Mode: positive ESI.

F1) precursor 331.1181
strong (>30%): 107.0493 [C7H7O+] 123.0442 [C7H7O2+] 161.0602 [C10H9O2+ loss of C8H10O4] 173.0591 [C11H9O2+ loss of C7H10O4] 175.0759 [C11H11O2+ loss of C7H8O4] 191.0698 [C11H11O3+ loss of C7H8O3] 249.0909 [C17H13O2+ loss of CH6O4] 252.0773 [C16H12O3+•] 267.1001 [C17H15O3+ loss of CH2O2 + H2O]
medium (5-30%): 160.0500 197.0965 [C14H13O+ loss of C4H6O5] 219.0714 221.0965 [C16H13O+ loss of C2H6O5] 277.0865 [C18H13O3+ loss of 3 H2O]
Result: Ion C18H19O6+, likely [M+H]+ of C18H18O6; structure open. Elutes at 168 s.

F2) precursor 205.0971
strong (>30%): 118.0649 [C8H8N+ loss of C3H5NO2] 143.0718 [C10H9N+•] 144.0803 [C10H10N+ loss of CH3NO2] 146.0592 [C9H8NO+ loss of C2H5NO]
medium (5-30%): 91.0545 [C7H7+ loss of C4H6N2O2] 115.0532 [C9H7+ loss of C2H6N2O2] 117.0630 119.0689 130.0655 [C9H8N+ indolylmethyl (quinolinium)] 132.0791 142.0663 159.0911 [C10H11N2+ tryptophan immonium] 170.0593 [C11H8NO+ loss of H2O + NH3] 188.0699 [C11H10NO2+ loss of NH3]
Result: Tryptophan, C11H12N2O2, [M+H]+, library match (level 2). SMILES NC(Cc1c[nH]c2ccccc12)C(=O)O. Class: Indoles and derivatives. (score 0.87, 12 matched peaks). Elutes at 59 s.

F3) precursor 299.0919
strong (>30%): 179.0854 [C14H11+ loss of C3H4O5] 211.0750 [C14H11O2+ loss of C3H4O3] 225.0913 [C15H13O2+ loss of C2H2O3] 253.0864 [C16H13O3+ loss of CH2O2] 257.0814 [C15H13O4+ loss of C2H2O]
medium (5-30%): 107.0491 [C7H7O+ loss of C10H8O4] 123.0437 [C7H7O2+ loss of C10H8O3] 145.0656 [C10H9O+ loss of C7H6O4] 183.0792 197.0957 [C14H13O+ loss of C3H2O4] 207.0802 [C15H11O+ loss of C2H4O4] 210.0682 [C14H10O2+•] 254.0891 258.0851
Result: The ion is C17H15O5+. Elutes at 213 s.

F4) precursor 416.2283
strong (>30%): 145.0494 [C6H9O4+] 202.1073 [C9H16NO4+] 216.1235 [C10H18NO4+]
medium (5-30%): 99.0460 115.0398 [C5H7O3+] 123.1166 [C9H15+] 159.0662 162.0755 [C6H12NO4+] 203.1088 217.1216 [C14H17O2+ loss of C6H17NO6] 228.1226 [C11H18NO4+ loss of C9H16O4] 290.1393 416.2290 [C20H34NO8+ precursor]
weak (<5%): 101.0243
Result: Ion C20H34NO8+, likely [M+H]+ of C20H33NO8; structure open. Elutes at 183 s.
Candidates for C20H33NO8 [M+H]+, with the chance of each: 21% COC(=O)CCC(=O)OC1CC(C)(C)N(CCOC(=O)CCC(=O)O)C(C)(C)C1 (in silico) | 79% something else

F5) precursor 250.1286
strong (>30%): 168.1012 [C9H14NO2+ loss of CH6O4] 186.1125 [C9H16NO3+ loss of CH2O2 + H2O] 214.1075 [C10H16NO4+ loss of 2 H2O] 232.1171 [C10H18NO5+ loss of H2O]
medium (5-30%): 84.0806 [C5H10N+ loss of C5H10O6] 87.0308 131.0568 136.0625 137.0459 150.0552 [C8H8NO2+ loss of C2H12O4] 150.0913 [C9H12NO+ loss of CH8O5] 153.0403 196.0970 [C10H14NO3+ loss of 3 H2O] 230.1391
Result: Ion C10H20NO6+, likely [M+H]+ of C10H19NO6; structure open. Likely class: Carboxylic acids and derivatives. Elutes at 18 s.
Candidates for C10H19NO6 [M+H]+, with the chance of each: 30% CC(C)C(NCC(=O)C(O)C(O)CO)C(=O)O | 8% O=C(O)CCCCNCC1(O)OCC(O)C1O | 62% something else

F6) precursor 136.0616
strong (>30%): 119.0352 [C5H3N4+ loss of NH3] 136.0614 [C5H6N5+ precursor]
medium (5-30%): 92.0240 [C4H2N3+ loss of CH4N2] 94.0399 [C4H4N3+ loss of CH2N2] 109.0513 [C4H5N4+ loss of HCN] 110.0347 120.0359
weak (<5%): 82.0395 [C3H4N3+ loss of C2H2N2]
Result: The ion is C5H6N5+. Likely class: Imidazopyrimidines. Elutes at 16 s.

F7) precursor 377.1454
strong (>30%): 243.0874 [C12H11N4O2+ loss of C5H10O4] 377.1447 [C17H21N4O6+ precursor]
medium (5-30%): 172.0881 [C12H12O+•] 198.0680 200.0827 216.0782 244.0886
Result: Riboflavin, Cc1cc2nc3c(=O)[nH]c(=O)nc-3n(CC(O)C(O)C(O)CO)c2cc1C; C17H20N4O6, [M+H]+. No standard was run. Likely class: Pteridines and derivatives. Elutes at 173 s.
Candidates for C17H20N4O6 [M+H]+, with the chance of each: 93% Riboflavin, Cc1cc2nc3c(=O)[nH]c(=O)nc-3n(CC(O)C(O)C(O)CO)c2cc1C | 7% something else

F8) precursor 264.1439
strong (>30%): 200.1279 [C10H18NO3+ loss of CH2O2 + H2O]
medium (5-30%): 86.0965 [C5H12N+ loss of C6H10O6] 87.0312 114.0555 [C5H8NO2+ loss of C6H14O4] 126.0543 [C6H8NO2+ loss of C5H14O4] 128.1069 [C7H14NO+ loss of C4H8O5] 131.0575 144.0653 [C6H10NO3+ loss of C5H12O3] 150.0545 [C8H8NO2+ loss of C3H14O4] 166.0720 182.1169 [C10H16NO2+ loss of CH6O4] 201.1314 228.1234 [C11H18NO4+ loss of 2 H2O] 246.1329 [C11H20NO5+ loss of H2O]
Result: Ion C11H22NO6+, likely [M+H]+ of C11H21NO6; structure open. Likely class: Carboxylic acids and derivatives. Elutes at 24 s.
Candidates for C11H21NO6 [M+H]+, with the chance of each: 19% CC(C)CC(NCC(=O)C(O)C(O)CO)C(=O)O | 16% CC(C)CC(NCC1(O)OCC(O)C1O)C(=O)O (in silico) | 65% something else

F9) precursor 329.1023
strong (>30%): 237.0908 [C16H13O2+ loss of C2H4O4] 247.0758 [C17H11O2+ loss of CH6O4]
medium (5-30%): 107.0490 [C7H7O+] 145.0648 [C10H9O+ loss of C8H8O5] 211.0762 219.0809 [C16H11O+ loss of C2H6O5] 221.0959 [C16H13O+ loss of C2H4O5] 248.0798 249.0907 [C17H13O2+ loss of CH4O4] 253.0868 [C16H13O3+ loss of C2H4O3] 263.0700 [C17H11O3+ loss of CH6O3] 265.0870 267.1014 [C17H15O3+ loss of CH2O3] 277.0868
Result: Ion C18H17O6+, likely [M+H]+ of C18H16O6; structure open. Elutes at 210 s.

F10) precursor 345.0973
strong (>30%): 263.0708 [C17H11O3+ loss of CH6O4]
medium (5-30%): 123.0459 211.0756 [C14H11O2+ loss of C4H6O5] 219.0823 235.0762 [C16H11O2+ loss of C2H6O5] 253.0856 [C16H13O3+ loss of C2H4O4] 264.0750 265.0807 279.0646 [C17H11O4+ loss of CH6O3] 281.0804 [C17H13O4+ loss of CH2O2 + H2O] 282.0844 291.0649 [C18H11O4+ loss of 3 H2O] 309.0759 [C18H13O5+ loss of 2 H2O]
weak (<5%): 225.0921
Result: Ion C18H17O7+, likely [M+H]+ of C18H16O7; structure open. Elutes at 177 s.

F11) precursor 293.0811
strong (>30%): 211.0757 [C14H11O2+ loss of C4H2O2] 247.0753 [C17H11O2+ loss of CH2O2]
medium (5-30%): 173.0591 [C11H9O2+ loss of C7H4O2] 191.0857 [C15H11+ loss of C3H2O4] 219.0808 [C16H11O+ loss of C2H2O3] 237.0928 248.0790 249.0894 [C17H13O2+ loss of CO2] 253.0862 265.0866 [C17H13O3+ loss of CO] 267.1013 275.0715 277.0856 293.0789 [C18H13O4+ precursor]
Result: The ion is C18H13O4+. Elutes at 210 s.
Candidates for C18H12O4 [M+H]+, with the chance of each: 6% 2,3-bis(4-hydroxyphenyl)cyclohexa-2,5-diene-1,4-dione, O=C1C=CC(=O)C(c2ccc(O)cc2)=C1c1ccc(O)cc1 | 4% 4,5,9-trihydroxy-2-methylbenzo[b]fluoren-10-one, Cc1cc(O)c2c(c1)C=C1C(=O)c3c(O)cccc3C(O)=C12 | 90% something else

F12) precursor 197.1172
strong (>30%): 91.0541 [C7H7+ loss of C4H10O3] 105.0699 [C8H9+ loss of C3H8O3] 107.0857 [C8H11+ loss of C3H6O3] 133.1009 [C10H13+ loss of CH2O2 + H2O] 179.1066 [C11H15O2+ loss of H2O]
medium (5-30%): 79.0543 [C6H7+ loss of C5H10O3] 93.0701 [C7H9+ loss of C4H8O3] 95.0498 [C6H7O+ loss of C5H10O2] 119.0849 [C9H11+ loss of C2H6O3] 131.0852 [C10H11+ loss of CH6O3] 134.1051 135.1168 [C10H15+ loss of CH2O3] 146.0735 161.0968 [C11H13O+ loss of 2 H2O]
Result: [M+H]+, C11H16O3, CC1(C)CC(O)CC2(C)OC(=O)C=C12, Loliolide [level 2]. Compound class: Organoheterocyclic compounds > Benzofurans. Elutes at 196 s.

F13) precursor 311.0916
strong (>30%): 247.0756 [C17H11O2+ loss of CH2O2 + H2O]
medium (5-30%): 107.0483 [C7H7O+] 121.0278 [C7H5O2+ loss of C11H10O3] 123.0440 [C7H7O2+ loss of C11H8O3] 145.0666 219.0795 [C16H11O+ loss of C2H4O4] 237.0912 [C16H13O2+ loss of C2H2O3] 248.0797 265.0848 [C17H13O3+ loss of CH2O2]
weak (<5%): 221.0957 [C16H13O+ loss of C2H2O4] 275.0697 [C18H11O3+ loss of 2 H2O] 293.0806 [C18H13O4+ loss of H2O]
Result: Ion C18H15O5+, likely [M+H]+ of C18H14O5; structure open. Elutes at 207 s.

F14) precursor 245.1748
strong (>30%): 93.0701 [C7H9+ loss of C6H16O4] 107.0854 [C8H11+ loss of C5H14O4] 119.0859 [C9H11+ loss of C4H14O4] 121.1009 [C9H13+ loss of C4H12O4] 163.1478 [C12H19+ loss of CH6O4]
medium (5-30%): 91.0549 [C7H7+ loss of C6H18O4] 95.0859 [C7H11+ loss of C6H14O4] 105.0706 [C8H9+ loss of C5H16O4] 108.0895 109.1009 [C8H13+ loss of C5H12O4] 135.1163 [C10H15+ loss of C3H10O4] 139.0768 153.0918 161.1321 [C12H17+ loss of CH8O4]
Result: Ion C13H25O4+, likely [M+H]+ of C13H24O4; structure open. Likely class: Prenol lipids. Elutes at 197 s.

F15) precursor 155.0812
strong (>30%): 95.0598 [C5H7N2+ loss of C2H4O2] 109.0760 [C6H9N2+ loss of CH2O2] 110.0835 155.0808 [C7H11N2O2+ precursor]
medium (5-30%): 68.0503 [C4H6N+ loss of C3H5NO2] 96.0635 110.0341 136.0126 137.0719
weak (<5%): 98.0976
Result: The ion is C7H11N2O2+. Elutes at 15 s.
Candidates for C7H10N2O2 [M+H]+, with the chance of each: 9% 2-(3,5-dimethylimidazol-4-yl)acetic acid, Cc1ncn(C)c1CC(=O)O | 3% 2-(2,3-dimethylimidazol-4-yl)acetic acid, Cc1ncc(CC(=O)O)n1C | 88% something else

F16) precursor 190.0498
strong (>30%): 116.0494 [C8H6N+ loss of C2H2O3] 144.0440 [C9H6NO+ loss of CH2O2] 162.0556 [C9H8NO2+ loss of CO]
medium (5-30%): 89.0378 [C7H5+ loss of C3H3NO3] 117.0547 145.0468
weak (<5%): 163.0587
Result: Level 2: Kynurenic acid | C10H7NO3 | [M+H]+ | c1(=O)cc(C(=O)O)[nH]c2ccccc12. Compound class: Organoheterocyclic compounds > Quinolines and derivatives. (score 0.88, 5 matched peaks). Elutes at 201 s.

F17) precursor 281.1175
strong (>30%): 107.0489 [C7H7O+ loss of C11H10O2] 145.0643 [C10H9O+ loss of C8H8O2] 161.0598 [C10H9O2+ loss of C8H8O]
medium (5-30%): 133.0643 [C9H9O+ loss of C9H8O2] 159.0807 [C11H11O+ loss of C7H6O2] 162.0623 175.0756 [C11H11O2+ loss of C7H6O] 177.0540 [C10H9O3+ loss of C8H8] 187.0753 [C12H11O2+ loss of C6H6O] 203.1072 221.0961 [C16H13O+ loss of C2H4O2] 239.1070 [C16H15O2+ loss of C2H2O] 263.1062 [C18H15O2+ loss of H2O] 281.1170 [C18H17O3+ precursor]
Result: The ion is C18H17O3+. Elutes at 214 s.

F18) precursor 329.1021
strong (>30%): 123.0436 [C7H7O2+] 201.0543 [C12H9O3+ loss of C6H8O3] 223.0737 293.0818 [C18H13O4+ loss of 2 H2O] 311.0914 [C18H15O5+ loss of H2O]
medium (5-30%): 131.0498 [C9H7O+ loss of C9H10O5] 145.0651 [C10H9O+ loss of C8H8O5] 195.0802 [C14H11O+ loss of C4H6O5] 202.0582 247.0737 251.0704 [C16H11O3+ loss of C2H6O3] 252.0772 [C16H12O3+•] 265.0852 [C17H13O3+ loss of CH2O2 + H2O] 275.0726
Result: Ion C18H17O6+, likely [M+H]+ of C18H16O6; structure open. Elutes at 153 s.

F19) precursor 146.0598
strong (>30%): 128.0491 [C9H6N+ loss of H2O] 146.0596 [C9H8NO+ precursor]
medium (5-30%): 129.0512
weak (<5%): 91.0546 [C7H7+ loss of C2HNO] 101.0386 [C8H5+ loss of CH3NO]
Result: The ion is C9H8NO+. Likely class: Isoquinolines and derivatives. Elutes at 179 s.

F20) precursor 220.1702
strong (>30%): 118.0644 [C8H8N+ loss of C6H14O] 162.0911 [C10H12NO+ loss of C4H10] 176.1427 [C12H18N+ loss of C2H4O] 220.1698 [C14H22NO+ precursor]
medium (5-30%): 119.0686 132.0801 [C9H10N+ loss of C5H12O] 133.0876 145.0110 146.0950 147.1025 173.0059 176.1066 [C11H14NO+ loss of C3H8] 177.1455 190.1230 [C12H16NO+ loss of C2H6]
Result: Ion C14H22NO+, likely [M+H]+ of C14H21NO; structure open. Elutes at 209 s.
Candidates for C14H21NO [M+H]+, with the chance of each: 14% 4-(4-butylphenyl)morpholine, CCCCc1ccc(N2CCOCC2)cc1 | 5% 4-[4-(2-methylpropyl)phenyl]morpholine, CC(C)Cc1ccc(N2CCOCC2)cc1 | 4% 4-[3-(2-methylpropyl)phenyl]morpholine, CC(C)Cc1cccc(N2CCOCC2)c1 | 77% something else

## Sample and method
Species: Ceratotherium simum simum
Instrument: maXis
Preparation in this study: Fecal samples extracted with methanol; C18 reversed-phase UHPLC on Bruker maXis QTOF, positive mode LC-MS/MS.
Extract: methanol
Method: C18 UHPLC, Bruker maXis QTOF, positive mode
Material: feces
Study: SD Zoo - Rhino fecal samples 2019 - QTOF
